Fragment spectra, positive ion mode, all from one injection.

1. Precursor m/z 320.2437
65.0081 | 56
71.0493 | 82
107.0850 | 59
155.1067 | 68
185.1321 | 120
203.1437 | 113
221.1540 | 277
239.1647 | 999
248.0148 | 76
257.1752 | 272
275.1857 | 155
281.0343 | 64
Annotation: Ion C16H34NO5+, likely [M+NH4]+ of C16H30O5; structure open. Elutes at 4.4 min.
Peaks: m/z 71.0493 C4H7O+; m/z 107.0850 C8H11+; m/z 155.1067 C9H15O2+; m/z 203.1437 C14H19O+; m/z 221.1540 C14H21O2+ (C2H13NO3 lost); m/z 239.1647 C14H23O3+ (C2H11NO2 lost); m/z 257.1752 C14H25O4+ (C2H9NO lost); m/z 275.1857 C14H27O5+ (C2H7N lost)

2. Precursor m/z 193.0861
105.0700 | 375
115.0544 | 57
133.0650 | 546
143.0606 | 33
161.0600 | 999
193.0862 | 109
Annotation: The ion is C11H13O3+. Class: Phenols. Elutes at 3.6 min.
Peaks: m/z 105.0700 C8H9+ (C3H4O3 lost); m/z 115.0544 C9H7+ (C2H6O3 lost); m/z 133.0650 C9H9O+ (C2H4O2 lost); m/z 161.0600 C10H9O2+ (CH4O lost); m/z 193.0862 C11H13O3+ (precursor)

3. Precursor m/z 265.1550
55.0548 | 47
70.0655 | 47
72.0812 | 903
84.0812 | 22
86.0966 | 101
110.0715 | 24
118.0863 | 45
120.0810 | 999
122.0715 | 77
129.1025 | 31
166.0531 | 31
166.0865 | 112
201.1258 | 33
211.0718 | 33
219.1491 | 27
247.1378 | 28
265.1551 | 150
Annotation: The ion is C14H21N2O3+. Class: Carboxylic acids and derivatives. Elutes at 0.7 min.
Peaks: m/z 55.0548 C4H7+; m/z 70.0655 C4H8N+; m/z 72.0812 C4H10N+; m/z 86.0966 C5H12N+; m/z 118.0863 C5H12NO2+; m/z 120.0810 C8H10N+; m/z 166.0865 C9H12NO2+ (C5H9NO lost); m/z 265.1551 C14H21N2O3+ (precursor)

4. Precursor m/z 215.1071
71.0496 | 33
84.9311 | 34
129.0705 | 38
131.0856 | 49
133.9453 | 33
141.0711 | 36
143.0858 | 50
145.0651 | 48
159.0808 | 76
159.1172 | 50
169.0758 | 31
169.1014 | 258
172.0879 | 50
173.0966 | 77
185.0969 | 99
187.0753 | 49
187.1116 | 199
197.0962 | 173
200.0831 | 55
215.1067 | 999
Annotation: The ion is C14H15O2+. Elutes at 4.2 min.
Peaks: m/z 71.0496 C4H7O+; m/z 129.0705 C10H9+ (C4H6O2 lost); m/z 131.0856 C10H11+ (C4H4O2 lost); m/z 143.0858 C11H11+ (C3H4O2 lost); m/z 145.0651 C10H9O+ (C4H6O lost); m/z 159.0808 C11H11O+ (C3H4O lost); m/z 159.1172 C12H15+ (C2O2 lost); m/z 169.1014 C13H13+ (CH2O2 lost); m/z 172.0879 C12H12O+•; m/z 173.0966 C12H13O+ (C2H2O lost); m/z 185.0969 C13H13O+ (CH2O lost); m/z 187.0753 C12H11O2+ (C2H4 lost); m/z 187.1116 C13H15O+ (CO lost); m/z 197.0962 C14H13O+ (H2O lost); m/z 200.0831 C13H12O2+•; m/z 215.1067 C14H15O2+ (precursor)

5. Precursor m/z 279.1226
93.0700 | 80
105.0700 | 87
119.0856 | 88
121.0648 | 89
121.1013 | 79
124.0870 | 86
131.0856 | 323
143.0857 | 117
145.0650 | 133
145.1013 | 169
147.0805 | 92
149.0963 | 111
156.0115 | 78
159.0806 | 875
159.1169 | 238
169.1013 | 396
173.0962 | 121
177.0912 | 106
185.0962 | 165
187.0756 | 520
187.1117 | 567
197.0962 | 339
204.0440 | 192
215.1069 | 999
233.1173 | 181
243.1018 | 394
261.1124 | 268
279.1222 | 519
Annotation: Ion C15H19O5+, likely [M+H]+ of C15H18O5; structure open. Class: Prenol lipids. Elutes at 4.2 min.
Peaks: m/z 93.0700 C7H9+; m/z 105.0700 C8H9+; m/z 119.0856 C9H11+; m/z 121.0648 C8H9O+; m/z 131.0856 C10H11+; m/z 143.0857 C11H11+; m/z 145.0650 C10H9O+; m/z 145.1013 C11H13+; m/z 147.0805 C10H11O+; m/z 149.0963 C10H13O+; m/z 159.0806 C11H11O+; m/z 159.1169 C12H15+; m/z 169.1013 C13H13+; m/z 173.0962 C12H13O+; m/z 177.0912 C11H13O2+; m/z 185.0962 C13H13O+ (C2H6O4 lost); m/z 187.0756 C12H11O2+ (C3H8O3 lost); m/z 187.1117 C13H15O+ (C2H4O4 lost); m/z 197.0962 C14H13O+ (CH6O4 lost); m/z 215.1069 C14H15O2+ (CH2O2 + H2O lost); m/z 233.1173 C14H17O3+ (CH2O2 lost); m/z 243.1018 C15H15O3+ (2 H2O lost); m/z 261.1124 C15H17O4+ (H2O lost); m/z 279.1222 C15H19O5+ (precursor)

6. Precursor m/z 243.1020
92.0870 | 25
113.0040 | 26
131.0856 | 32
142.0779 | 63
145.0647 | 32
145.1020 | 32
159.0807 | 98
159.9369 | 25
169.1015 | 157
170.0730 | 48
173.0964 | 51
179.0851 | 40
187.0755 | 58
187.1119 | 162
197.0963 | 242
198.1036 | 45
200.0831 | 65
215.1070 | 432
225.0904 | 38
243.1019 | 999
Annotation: The ion is C15H15O3+. Elutes at 4.2 min.
Peaks: m/z 131.0856 C10H11+; m/z 142.0779 C11H10+•; m/z 145.0647 C10H9O+ (C5H6O2 lost); m/z 145.1020 C11H13+ (C4H2O3 lost); m/z 159.0807 C11H11O+ (C4H4O2 lost); m/z 169.1015 C13H13+ (C2H2O3 lost); m/z 170.0730 C12H10O+•; m/z 173.0964 C12H13O+ (C3H2O2 lost); m/z 179.0851 C14H11+ (CH2O2 + H2O lost); m/z 187.0755 C12H11O2+ (C3H4O lost); m/z 187.1119 C13H15O+ (C2O2 lost); m/z 197.0963 C14H13O+ (CH2O2 lost); m/z 198.1036 C14H14O+•; m/z 200.0831 C13H12O2+•; m/z 215.1070 C14H15O2+ (CO lost); m/z 225.0904 C15H13O2+ (H2O lost); m/z 243.1019 C15H15O3+ (precursor)

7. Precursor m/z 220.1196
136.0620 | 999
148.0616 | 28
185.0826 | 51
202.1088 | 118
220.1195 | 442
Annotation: The ion is C10H14N5O+. Class: Imidazopyrimidines. Elutes at 1.4 min.
Peaks: m/z 136.0620 C5H6N5+ (C5H8O lost); m/z 185.0826 C10H9N4+ (H2O + NH3 lost); m/z 202.1088 C10H12N5+ (H2O lost); m/z 220.1195 C10H14N5O+ (precursor)

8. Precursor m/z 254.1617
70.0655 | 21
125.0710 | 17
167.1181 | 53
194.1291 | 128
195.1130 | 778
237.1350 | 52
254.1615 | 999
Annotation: The ion is C11H20N5O2+. Class: Carboxylic acids and derivatives. Elutes at 0.7 min.
Peaks: m/z 167.1181 C9H15N2O+ (C2H5N3O lost); m/z 194.1291 C10H16N3O+ (CH4N2O lost); m/z 195.1130 C10H15N2O2+ (CH5N3 lost); m/z 237.1350 C11H17N4O2+ (NH3 lost); m/z 254.1615 C11H20N5O2+ (precursor)

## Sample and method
Mass spectrometer: Q Exactive
Study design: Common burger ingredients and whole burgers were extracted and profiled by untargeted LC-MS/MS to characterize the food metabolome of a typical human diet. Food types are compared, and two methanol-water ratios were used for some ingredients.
Run details: material: Lettuce; extract: methanol-water 1:1; method: reverse phase C18, positive ESI, Q Exactive
Dataset: Burger ingredients common human diet
